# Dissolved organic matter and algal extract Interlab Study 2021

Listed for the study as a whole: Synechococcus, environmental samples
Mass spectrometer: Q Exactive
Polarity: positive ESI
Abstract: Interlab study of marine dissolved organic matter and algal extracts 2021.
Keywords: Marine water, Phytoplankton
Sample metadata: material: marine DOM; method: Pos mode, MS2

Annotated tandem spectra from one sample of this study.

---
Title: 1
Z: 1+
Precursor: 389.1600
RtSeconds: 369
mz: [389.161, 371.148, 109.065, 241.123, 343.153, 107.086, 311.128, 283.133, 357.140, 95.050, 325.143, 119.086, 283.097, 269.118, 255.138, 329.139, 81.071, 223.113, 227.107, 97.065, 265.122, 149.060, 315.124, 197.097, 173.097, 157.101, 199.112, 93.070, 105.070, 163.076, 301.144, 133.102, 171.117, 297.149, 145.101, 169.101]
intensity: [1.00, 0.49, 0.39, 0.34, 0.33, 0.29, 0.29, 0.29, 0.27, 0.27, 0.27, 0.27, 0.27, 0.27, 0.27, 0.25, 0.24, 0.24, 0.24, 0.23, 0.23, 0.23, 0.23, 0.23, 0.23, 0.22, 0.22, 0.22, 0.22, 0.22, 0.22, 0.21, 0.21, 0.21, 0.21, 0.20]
ion: ["precursor", "C21H23O6+", "C7H9O+", "C16H17O2+", "C20H23O5+", "C8H11+", "C19H19O4+", "C18H19O3+", null, "C6H7O+", null, "C9H11+", "C17H15O4+", "C17H17O3+", "C17H19O2+", "C19H21O5+", "C6H9+", "C16H15O+", "C15H15O2+", "C6H9O+", "C18H17O2+", "C9H9O2+", "C18H19O5+", "C14H13O+", "C12H13O+", "C12H13+", "C14H15O+", "C7H9+", "C8H9+", "C10H11O2+", "C18H21O4+", null, "C13H15+", "C19H21O3+", "C11H13+", "C13H13+"]
Result: Composition C21H25O7+; not identified further. (p = 0.99).
Possible structures for C21H24O7 [M+H]+ (probability): 11,12-Epoxypukalide, C=C(C)C1CCC23OC2C(CC2(C)OC2c2cc(C(=O)OC)c(o2)C1)OC3=O 0.15 | Basiliolide B, C=CC1(C)CCC2C(C)(C(=O)OC)C3C=C4C=C(OC)OC(=O)C1C42OC3=O 0.06 | pambanolide A, C=C(C)C1CC=C2C(=O)OC3CC4(C)OC5=C(C(=O)OC)C(O)(C1)OC5C4C23 0.06 | COC1C=C(C2CC34C(O2)OC(CC25COC(=O)C2CC=CC53)C4C)C(=O)O1 0.04 | none of these 0.69

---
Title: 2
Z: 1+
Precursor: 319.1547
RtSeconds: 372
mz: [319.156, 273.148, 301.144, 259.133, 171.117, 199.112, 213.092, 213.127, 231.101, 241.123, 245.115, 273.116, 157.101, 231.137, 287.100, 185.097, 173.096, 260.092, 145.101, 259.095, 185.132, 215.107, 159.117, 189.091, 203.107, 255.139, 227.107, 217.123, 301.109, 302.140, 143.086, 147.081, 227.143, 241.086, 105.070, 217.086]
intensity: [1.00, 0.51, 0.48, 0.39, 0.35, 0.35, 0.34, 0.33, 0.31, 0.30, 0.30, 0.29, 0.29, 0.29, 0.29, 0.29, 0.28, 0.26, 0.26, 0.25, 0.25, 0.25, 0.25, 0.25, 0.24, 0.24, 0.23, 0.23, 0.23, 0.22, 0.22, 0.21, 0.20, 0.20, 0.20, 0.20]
ion: ["precursor", "C17H21O3+", "C18H21O4+", "C16H19O3+", "C13H15+", "C14H15O+", "C14H13O2+", "C15H17O+", "C14H15O3+", "C16H17O2+", null, null, "C12H13+", null, null, "C13H13O+", null, null, "C11H13+", null, "C14H17+", "C14H15O2+", "C12H15+", "C12H13O2+", "C13H15O2+", "C17H19O2+", "C15H15O2+", "C14H17O2+", null, null, "C11H11+", "C10H11O+", "C16H19O+", "C15H13O3+", "C8H9+", "C13H13O3+"]
Result: Composition C18H23O5+; not identified further. (p = 1.00)

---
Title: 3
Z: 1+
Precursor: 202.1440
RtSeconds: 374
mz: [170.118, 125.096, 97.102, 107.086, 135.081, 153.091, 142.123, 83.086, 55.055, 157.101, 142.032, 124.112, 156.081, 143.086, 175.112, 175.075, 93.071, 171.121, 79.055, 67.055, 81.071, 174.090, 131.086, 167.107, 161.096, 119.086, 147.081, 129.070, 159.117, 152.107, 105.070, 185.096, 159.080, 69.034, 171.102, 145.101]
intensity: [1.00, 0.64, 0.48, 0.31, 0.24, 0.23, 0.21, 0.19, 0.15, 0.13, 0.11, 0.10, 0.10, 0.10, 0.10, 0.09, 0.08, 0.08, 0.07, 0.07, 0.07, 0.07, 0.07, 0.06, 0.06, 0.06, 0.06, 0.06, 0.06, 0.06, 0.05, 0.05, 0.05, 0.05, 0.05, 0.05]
ion: ["C9H16NO2+", "C8H13O+", "C7H13+", "C8H11+", "C9H11O+", "C9H13O2+", "C8H16NO+", "C6H11+", "C4H7+", null, null, "C8H14N+", null, null, null, null, "C7H9+", null, "C6H7+", "C5H7+", "C6H9+", null, "C10H11+", "C10H15O2+", null, "C9H11+", null, null, null, "C9H14NO+", "C8H9+", null, null, "C4H5O+", "C9H15O3+", null]
Result: Likely formula C10H19NO3 ([M+H]+, ion C10H20NO3+). Class: Fatty Acyls. (p = 0.95).
Possible structures for C10H19NO3 [M+H]+ (probability): methyl 9-amino-9-oxononanoate, COC(=O)CCCCCCCC(N)=O 0.42 | 10-amino-10-oxodecanoic acid, NC(=O)CCCCCCCCC(=O)O 0.03 | 8-amino-3,6-dimethyl-8-oxooctanoic acid, CC(CCC(C)CC(=O)O)CC(N)=O 0.03 | none of these 0.52
